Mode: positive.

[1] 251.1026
59.0492   246 <C3H7O+>; 86.0964   89
88.0393   325 <C3H6NO2+>; 140.0706   63 <C7H10NO2+>
164.0706   73 <C9H10NO2+ (C3H5NO2 lost)>; 176.1070   63 <C11H14NO+ (CHNO3 lost)>
189.0910   61; 202.0777   166
205.0868   60; 205.0970   69 <C11H13N2O2+ (CH2O2 lost)>
206.1176   91; 215.0815   218 <C12H11N2O2+ (2 H2O lost)>
215.1109   64; 215.1179   273
233.0921   999 <C12H13N2O3+ (H2O lost)>; 233.1284   408
234.1125   169; 251.1026   908 <C12H15N2O4+ (precursor)>
The ion is C12H15N2O4+. Confidence 0.98. Elutes at 2.6 min.

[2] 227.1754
69.0699   22 <C5H9+>; 79.0542   12 <C6H7+>
96.0807   155 <C6H10N+>; 113.1073   41 <C6H13N2+>
114.0913   139 <C6H12NO+>; 115.0753   13 <C6H11O2+>
202.0777   22; 209.1648   190 <C12H21N2O+ (H2O lost)>
227.1753   999 <C12H23N2O2+ (precursor)>
The ion is C12H23N2O2+. Confidence 0.99. Elutes at 2.4 min.

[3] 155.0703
81.0699   158 <C6H9+ (C2H2O3 lost)>; 85.0648   125 <C5H9O+ (C3H2O2 lost)>
95.0492   222 <C6H7O+ (C2H4O2 lost)>; 109.0648   240 <C7H9O+ (CH2O2 lost)>
113.9637   61; 127.0753   999 <C7H11O2+ (CO lost)>
155.0703   161 <C8H11O3+ (precursor)>
The ion is C8H11O3+. Confidence 1.00. Elutes at 2.4 min.

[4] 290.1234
84.0444   52 <C4H6NO+>; 96.0444   41 <C5H6NO+>
98.0600   68 <C5H8NO+>; 126.0549   223 <C6H8NO2+>
138.0549   999 <C7H8NO2+>; 144.0655   257 <C6H10NO3+>
168.0655   191 <C8H10NO3+>; 186.0761   114 <C8H12NO4+>
The ion is C12H20NO7+. Class: Organooxygen compounds. Confidence 1.00. Elutes at 2.5 min.

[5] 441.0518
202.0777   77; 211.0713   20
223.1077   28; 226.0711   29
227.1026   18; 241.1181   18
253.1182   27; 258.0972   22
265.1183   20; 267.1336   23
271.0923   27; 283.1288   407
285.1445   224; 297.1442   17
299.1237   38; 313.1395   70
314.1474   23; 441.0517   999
Not annotated. Elutes at 2.5 min.

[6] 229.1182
70.0651   100 <C4H8N+>; 72.0808   404 <C4H10N+>
84.0444   356 <C4H6NO+>; 86.0964   650 <C5H12N+>
109.0647   65 <C7H9O+>; 112.1120   95 <C7H14N+>
116.0706   999 <C5H10NO2+>; 118.0862   307 <C5H12NO2+>
125.0961   53 <C8H13O+>; 127.0753   266 <C7H11O2+>
155.0703   88 <C8H11O3+ (C2H6N2O lost)>; 158.1176   217 <C8H16NO2+ (C2HNO2 lost)>
183.1128   467 <C9H15N2O2+ (CH2O2 lost)>; 184.1121   70
202.0777   86; 229.1182   111 <C10H17N2O4+ (precursor)>
Ion C10H17N2O4+, likely [M+H]+ of C10H16N2O4; structure open. Class: Carboxylic acids and derivatives. Confidence 0.87. Elutes at 2.4 min.
Ranked candidates for C10H16N2O4 [M+H]+: Pyroglutamylvaline, CC(C)C(NC(=O)C1CCC(=O)N1)C(=O)O, p=0.23 | Hydroxyprolyl-Proline, O=C(O)C1CCCN1C(=O)C1CC(O)CN1, p=0.03 | CC(C)C(N)C(=O)N1C(=O)CCC1C(=O)O, p=0.03 | something else, p=0.71

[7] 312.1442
74.0237   357 <C2H4NO2+>; 95.0855   89 <C7H11+>
165.0910   65 <C10H13O2+>; 172.0604   58 <C7H10NO4+>
175.1117   176 <C12H15O+>; 193.1223   85 <C12H17O2+>
202.0777   101; 202.1226   58 <C13H16NO+>
203.1066   253 <C13H15O2+>; 221.1171   63 <C13H17O3+ (C2H5NO3 lost)>
248.0918   51 <C13H14NO4+ (C2H8O2 lost)>; 248.1280   94 <C14H18NO3+ (CH2O2 + H2O lost)>
266.1025   74 <C13H16NO5+ (C2H6O lost)>; 266.1386   187 <C14H20NO4+ (CH2O2 lost)>
276.1231   53 <C15H18NO4+ (2 H2O lost)>; 294.0974   127
294.1338   228 <C15H20NO5+ (H2O lost)>; 312.1445   999 <C15H22NO6+ (precursor)>
Ion C15H22NO6+, likely [M+H]+ of C15H21NO6; structure open. Confidence 0.96. Elutes at 2.2 min.
Ranked candidates for C15H21NO6 [M+H]+: Domoic acid, CC(=CC=CC(C)C(=O)O)C1CNC(C(=O)O)C1CC(=O)O, p=0.28 | something else, p=0.72

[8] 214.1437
88.0393   39 <C3H6NO2+>; 93.0699   26 <C7H9+>
95.0491   41 <C6H7O+>; 95.0855   35 <C7H11+>
105.0447   42; 119.0855   155 <C9H11+ (C2H9NO3 lost)>
133.1012   79 <C10H13+ (CH7NO3 lost)>; 136.1120   216 <C9H14N+ (C2H6O3 lost)>
140.0706   24 <C7H10NO2+ (C4H10O lost)>; 141.0005   123
142.0862   65 <C7H12NO2+ (C4H8O lost)>; 154.0862   27 <C8H12NO2+ (C3H8O lost)>
154.1226   123 <C9H16NO+ (C2H4O2 lost)>; 158.0270   78
178.1226   41 <C11H16NO+ (2 H2O lost)>; 196.1332   244 <C11H18NO2+ (H2O lost)>
202.0777   83; 214.1437   999 <C11H20NO3+ (precursor)>
The ion is C11H20NO3+. Confidence 1.00. Elutes at 2.2 min.

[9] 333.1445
202.0777   66; 241.0972   56 <C14H13N2O2+ (C3H8O3 lost)>
242.1050   48; 273.1234   49 <C15H17N2O3+ (C2H4O2 lost)>
301.1183   999 <C16H17N2O4+ (CH4O lost)>; 315.1336   83 <C17H19N2O4+ (H2O lost)>
333.1440   665 <C17H21N2O5+ (precursor)>
Ion C17H21N2O5+, likely [M+H]+ of C17H20N2O5; structure open. Confidence 0.86. Elutes at 2.6 min.

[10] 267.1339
123.0804   38; 136.0757   40 <C8H10NO+>
175.0754   36 <C11H11O2+ (C2H8N2O2 lost)>; 179.0703   43 <C10H11O3+ (C3H8N2O lost)>
196.0968   46 <C10H14NO3+ (C3H5NO lost)>; 202.0777   105
203.0702   35 <C12H11O3+ (CH8N2O lost)>; 221.0809   43 <C12H13O4+ (CH6N2 lost)>
221.1283   74 <C12H17N2O2+ (CH2O2 lost)>; 222.1123   56 <C12H16NO3+ (CH3NO lost)>
231.1127   76 <C13H15N2O2+ (2 H2O lost)>; 249.0758   36
249.0870   63; 249.1233   303 <C13H17N2O3+ (H2O lost)>
249.1314   100; 249.1597   51
250.1073   124 <C13H16NO4+ (NH3 lost)>; 267.1339   999 <C13H19N2O4+ (precursor)>
The ion is C13H19N2O4+. Confidence 0.94. Elutes at 2.6 min.
Ranked candidates for C13H18N2O4 [M+H]+: jenamidine B, CC(=CC(C)O)C1=CC(=O)N2CCCC(=O)C2(O)N1, p=0.08 | 2-(4-aminobutanoylamino)-3-(4-hydroxyphenyl)propanoic acid, NCCCC(=O)NC(Cc1ccc(O)cc1)C(=O)O, p=0.06 | something else, p=0.86

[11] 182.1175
93.0698   30 <C7H9+ (C3H7NO2 lost)>; 95.0855   29 <C7H11+ (C3H5NO2 lost)>
113.9636   69; 122.0599   42 <C7H8NO+ (C3H8O lost)>
123.0439   26 <C7H7O2+ (C3H9N lost)>; 123.0803   48
124.0756   41 <C7H10NO+ (C3H6O lost)>; 126.0549   34 <C6H8NO2+ (C4H8 lost)>
136.0756   108 <C8H10NO+ (C2H6O lost)>; 136.1120   25 <C9H14N+ (CH2O2 lost)>
137.0597   27 <C8H9O2+ (C2H7N lost)>; 140.0706   51 <C7H10NO2+ (C3H6 lost)>
154.0862   46 <C8H12NO2+ (C2H4 lost)>; 164.0705   70
164.1069   427 <C10H14NO+ (H2O lost)>; 164.1433   39
165.0545   43; 182.1175   999 <C10H16NO2+ (precursor)>
Ion C10H16NO2+, likely [M+H]+ of C10H15NO2; structure open. Confidence 0.83. Elutes at 2.6 min.

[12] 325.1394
166.0499   87 <C8H8NO3+>; 202.0777   109
218.1175   61 <C13H16NO2+>; 224.0917   145 <C11H14NO4+>
233.0807   55 <C13H13O4+ (C2H8N2O2 lost)>; 237.0868   81 <C11H13N2O4+ (C4H8O2 lost)>
261.1229   76 <C14H17N2O3+ (CH2O2 + H2O lost)>; 262.1073   91 <C14H16NO4+ (CH5NO2 lost)>
265.1180   71 <C13H17N2O4+ (C2H4O2 lost)>; 279.1337   160 <C14H19N2O4+ (CH2O2 lost)>
280.1177   72 <C14H18NO5+ (CH3NO lost)>; 289.1178   146 <C15H17N2O4+ (2 H2O lost)>
290.1024   72 <C15H16NO5+ (H2O + NH3 lost)>; 307.0921   104
307.1175   57; 307.1286   444 <C15H19N2O5+ (H2O lost)>
308.1131   148 <C15H18NO6+ (NH3 lost)>; 325.1389   999 <C15H21N2O6+ (precursor)>
The ion is C15H21N2O6+. Confidence 0.98. Elutes at 2.4 min.

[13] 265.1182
86.0964   31 <C5H12N+>; 202.0777   40
203.1179   47 <C12H15N2O+ (CH2O3 lost)>; 219.1127   51 <C12H15N2O2+ (CH2O2 lost)>
221.1285   57 <C12H17N2O2+ (CO2 lost)>; 229.0971   357 <C13H13N2O2+ (2 H2O lost)>
247.1077   761 <C13H15N2O3+ (H2O lost)>; 247.1440   86
248.1282   31; 265.1183   999 <C13H17N2O4+ (precursor)>
Ion C13H17N2O4+, likely [M+H]+ of C13H16N2O4; structure open. Confidence 0.71. Elutes at 2.5 min.

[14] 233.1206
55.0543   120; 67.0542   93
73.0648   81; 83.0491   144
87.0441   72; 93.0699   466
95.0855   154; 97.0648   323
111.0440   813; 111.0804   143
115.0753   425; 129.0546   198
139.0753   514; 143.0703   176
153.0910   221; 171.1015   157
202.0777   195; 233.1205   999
No confident match or formula. Elutes at 2.5 min.

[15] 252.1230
86.0964   92 <C5H12N+>; 122.0964   44 <C8H12N+>
150.0913   50 <C9H12NO+>; 165.0658   111
168.1019   132 <C9H14NO2+ (C4H4O2 lost)>; 188.1069   45 <C12H14NO+ (CH2O2 + H2O lost)>
192.1018   56 <C11H14NO2+ (C2H4O2 lost)>; 202.0777   143
206.0756   120; 206.0812   54 <C11H12NO3+ (C2H6O lost)>
206.1175   89 <C12H16NO2+ (CH2O2 lost)>; 214.1073   199 <C10H16NO4+ (C3H2 lost)>
216.1018   195 <C13H14NO2+ (2 H2O lost)>; 220.0968   54 <C12H14NO3+ (CH4O lost)>
234.0763   124; 234.1124   999 <C13H16NO3+ (H2O lost)>
234.1487   99; 252.1230   774 <C13H18NO4+ (precursor)>
Ion C13H18NO4+, likely [M+H]+ of C13H17NO4; structure open. Confidence 0.85. Elutes at 2.6 min.

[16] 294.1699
84.0444   13 <C4H6NO+>; 86.0964   38 <C5H12N+>
96.0807   24 <C6H10N+>; 120.0807   16 <C8H10N+>
136.0756   13 <C8H10NO+>; 165.0910   13 <C10H13O2+>
166.0862   14 <C9H12NO2+>; 230.1539   22 <C15H20NO+ (CH2O2 + H2O lost)>
231.1127   12; 248.0919   13
248.1281   12 <C14H18NO3+ (C2H6O lost)>; 248.1645   28 <C15H22NO2+ (CH2O2 lost)>
249.1233   13; 276.0866   27
276.1231   32; 276.1593   70 <C16H22NO3+ (H2O lost)>
277.1181   30; 294.1699   999 <C16H24NO4+ (precursor)>
The ion is C16H24NO4+. Confidence 0.97. Elutes at 2.6 min.

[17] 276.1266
60.0808   52 <C3H10N+>; 85.0284   999 <C4H5O2+>
115.0211   213 <C5H7OS+>; 217.0529   132 <C9H13O4S+ (C3H9N lost)>
276.1260   474 <C12H22NO4S+ (precursor)>
Best ion formula, uncertain: C12H22NO4S+. Confidence 0.88. Elutes at 2.3 min.

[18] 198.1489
84.0808   44 <C5H10N+>; 116.0706   8 <C5H10NO2+ (C6H10 lost)>
124.0757   17 <C7H10NO+ (C4H10O lost)>; 128.0706   7 <C6H10NO2+ (C5H10 lost)>
138.0550   12; 138.0913   11 <C8H12NO+ (C3H8O lost)>
138.1277   105 <C9H16N+ (C2H4O2 lost)>; 152.0707   11
152.1070   7 <C9H14NO+ (C2H6O lost)>; 152.1433   8 <C10H18N+ (CH2O2 lost)>
156.1019   13 <C8H14NO2+ (C3H6 lost)>; 166.0863   18
170.0813   7; 180.0114   12
180.0656   14; 180.1020   20
180.1384   24 <C11H18NO+ (H2O lost)>; 198.1488   999 <C11H20NO2+ (precursor)>
The ion is C11H20NO2+. Confidence 0.99. Elutes at 2.2 min.

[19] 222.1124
147.0679   78; 161.0835   47
176.1070   578 <C11H14NO+ (CH2O2 lost)>; 202.0777   59
204.1019   852 <C12H14NO2+ (H2O lost)>; 222.1124   999 <C12H16NO3+ (precursor)>
The ion is C12H16NO3+. Confidence 1.00. Elutes at 2.4 min.

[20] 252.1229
86.0964   54 <C5H12N+>; 102.0549   97 <C4H8NO2+>
192.0881   46; 192.1019   96 <C11H14NO2+ (C2H4O2 lost)>
202.0777   124; 206.0812   42 <C11H12NO3+ (C2H6O lost)>
206.1175   45 <C12H16NO2+ (CH2O2 lost)>; 234.0761   56
234.1124   999 <C13H16NO3+ (H2O lost)>; 234.1488   40
252.1230   651 <C13H18NO4+ (precursor)>
Ion C13H18NO4+, likely [M+H]+ of C13H17NO4; structure open. Confidence 0.89. Elutes at 2.2 min.

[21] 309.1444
59.0492   69 <C3H7O+>; 86.0964   53 <C5H12N+>
109.0647   74 <C7H9O+>; 123.0804   252
147.0917   46 <C9H11N2+>; 169.0859   52 <C9H13O3+>
202.0777   85; 220.0968   44 <C12H14NO3+ (C3H7NO2 lost)>
246.1124   44 <C14H16NO3+ (CH5NO2 lost)>; 263.0913   47 <C14H15O5+ (CH6N2 lost)>
263.1024   63 <C13H15N2O4+ (C2H6O lost)>; 263.1387   60 <C14H19N2O3+ (CH2O2 lost)>
264.1231   42 <C14H18NO4+ (CH3NO lost)>; 274.1074   47 <C15H16NO4+ (H2O + NH3 lost)>
291.0974   202; 291.1337   256 <C15H19N2O4+ (H2O lost)>
292.1181   95 <C15H18NO5+ (NH3 lost)>; 309.1442   999 <C15H21N2O5+ (precursor)>
The ion is C15H21N2O5+. Confidence 0.99. Elutes at 2.4 min.

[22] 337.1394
120.0807   40 <C8H10N+>; 177.1022   40 <C10H13N2O+>
202.0777   133; 261.1234   41 <C14H17N2O3+ (C2H4O3 lost)>
273.0755   40 <C15H13O5+ (CH8N2O lost)>; 273.1232   55 <C15H17N2O3+ (CH2O2 + H2O lost)>
275.1390   54 <C15H19N2O3+ (CH2O3 lost)>; 277.1180   50 <C14H17N2O4+ (C2H4O2 lost)>
291.0974   48 <C14H15N2O5+ (C2H6O lost)>; 291.1336   75 <C15H19N2O4+ (CH2O2 lost)>
293.1497   44 <C15H21N2O4+ (CO2 lost)>; 301.1180   87 <C16H17N2O4+ (2 H2O lost)>
305.1132   40 <C15H17N2O5+ (CH4O lost)>; 319.0921   88
319.1287   342 <C16H19N2O5+ (H2O lost)>; 319.1646   41
320.1132   78 <C16H18NO6+ (NH3 lost)>; 337.1391   999 <C16H21N2O6+ (precursor)>
Best ion formula, uncertain: C16H21N2O6+. Confidence 0.85. Elutes at 2.2 min.

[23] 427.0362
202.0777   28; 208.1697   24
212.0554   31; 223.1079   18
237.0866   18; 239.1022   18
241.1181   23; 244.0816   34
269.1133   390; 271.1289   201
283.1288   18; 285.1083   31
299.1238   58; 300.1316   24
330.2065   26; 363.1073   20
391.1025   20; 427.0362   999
No confident match or formula. Elutes at 2.6 min.

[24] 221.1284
89.0597   35; 91.0542   19 <C7H7+>
133.0648   19 <C9H9O+ (C3H8N2O lost)>; 147.0804   25 <C10H11O+ (C2H6N2O lost)>
161.0961   24 <C11H13O+ (CH4N2O lost)>; 171.1254   60
175.0754   34 <C11H11O2+ (CH6N2 lost)>; 175.1119   23
175.1230   46 <C11H15N2+ (CH2O2 lost)>; 176.1070   22 <C11H14NO+ (CH3NO lost)>
193.1336   26 <C11H17N2O+ (CO lost)>; 202.0777   43
203.0452   23; 203.0703   19
203.0811   28; 203.1179   159 <C12H15N2O+ (H2O lost)>
204.1018   22 <C12H14NO2+ (NH3 lost)>; 221.1285   999 <C12H17N2O2+ (precursor)>
The ion is C12H17N2O2+. Confidence 0.99. Elutes at 2.3 min.

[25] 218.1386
87.0440   52 <C4H7O2+>; 96.0807   83 <C6H10N+>
114.0912   999 <C6H12NO+>; 132.1018   208 <C6H14NO2+ (C4H6O2 lost)>
200.1280   287 <C10H18NO3+ (H2O lost)>; 218.1385   130 <C10H20NO4+ (precursor)>
The ion is C10H20NO4+. Confidence 1.00. Elutes at 2.6 min.

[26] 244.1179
62.0601   178 <C2H8NO+>; 69.0699   196 <C5H9+>
81.0699   94 <C6H9+>; 84.0808   51 <C5H10N+>
86.0964   171 <C5H12N+>; 102.0913   999 <C5H12NO+>
103.0946   241; 123.1168   295
124.1201   143; 128.1070   45 <C7H14NO+>
130.0498   317 <C5H8NO3+>; 133.0759   49
170.1176   59 <C9H16NO2+ (C2H2O3 lost)>; 184.1332   59
198.1125   658 <C10H16NO3+ (CH2O2 lost)>; 202.0777   129
226.1074   52 <C11H16NO4+ (H2O lost)>; 244.1178   633 <C11H18NO5+ (precursor)>
The ion is C11H18NO5+. Class: Carboxylic acids and derivatives. Confidence 1.00. Elutes at 2.4 min.

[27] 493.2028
98.0600   41 <C5H8NO+>; 126.0549   274 <C6H8NO2+>
138.0549   999 <C7H8NO2+>; 144.0655   207 <C6H10NO3+>
168.0655   362 <C8H10NO3+>; 186.0760   361 <C8H12NO4+>
202.0777   69; 204.0866   547 <C8H14NO5+>
The ion is C20H33N2O12+. Class: Organooxygen compounds. Confidence 1.00. Elutes at 2.3 min.

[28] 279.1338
86.0964   19 <C5H12N+>; 123.0804   23
149.0233   51 <C8H5O3+>; 202.0777   47
217.1335   53 <C13H17N2O+ (CH2O3 lost)>; 219.1126   29 <C12H15N2O2+ (C2H4O2 lost)>
229.0971   36 <C13H13N2O2+ (CH6O2 lost)>; 233.0921   20 <C12H13N2O3+ (C2H6O lost)>
233.1283   49 <C13H17N2O2+ (CH2O2 lost)>; 234.1124   30 <C13H16NO3+ (CH3NO lost)>
235.1442   22 <C13H19N2O2+ (CO2 lost)>; 247.1077   67 <C13H15N2O3+ (CH4O lost)>
248.0916   20 <C13H14NO4+ (CH5N lost)>; 261.0868   50
261.1233   209 <C14H17N2O3+ (H2O lost)>; 261.1597   27
262.1074   70 <C14H16NO4+ (NH3 lost)>; 279.1338   999 <C14H19N2O4+ (precursor)>
The ion is C14H19N2O4+. Confidence 0.91. Elutes at 2.4 min.

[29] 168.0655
95.0492   87 <C6H7O+ (C2H3NO2 lost)>; 96.0444   321 <C5H6NO+ (C3H4O2 lost)>
98.0600   229 <C5H8NO+ (C3H2O2 lost)>; 109.0648   151 <C7H9O+ (CHNO2 lost)>
116.9662   198; 122.0600   146 <C7H8NO+ (CH2O2 lost)>
123.0804   183; 124.0756   94 <C7H10NO+ (CO2 lost)>
126.0550   426 <C6H8NO2+ (C2H2O lost)>; 138.0550   999 <C7H8NO2+ (CH2O lost)>
139.9822   291; 140.0706   162 <C7H10NO2+ (CO lost)>
144.9611   145; 150.0550   227 <C8H8NO2+ (H2O lost)>
150.0914   110; 151.0754   99
154.0499   126 <C7H8NO3+ (CH2 lost)>; 168.0656   815 <C8H10NO3+ (precursor)>
The ion is C8H10NO3+. Confidence 0.99. Elutes at 2.5 min.

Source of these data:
Mass spectrometer: Orbitrap Exploris 120
Preparation in this study: Positive mode LC-MS/MS on an Orbitrap Exploris 120, data-dependent MS2 acquisition.
Sample: material: algal extract mixed with marine dissolved organic matter; method: positive mode, MS2, Orbitrap Exploris 120
Dataset: DOM Interlab LCMS Study - Lab 19
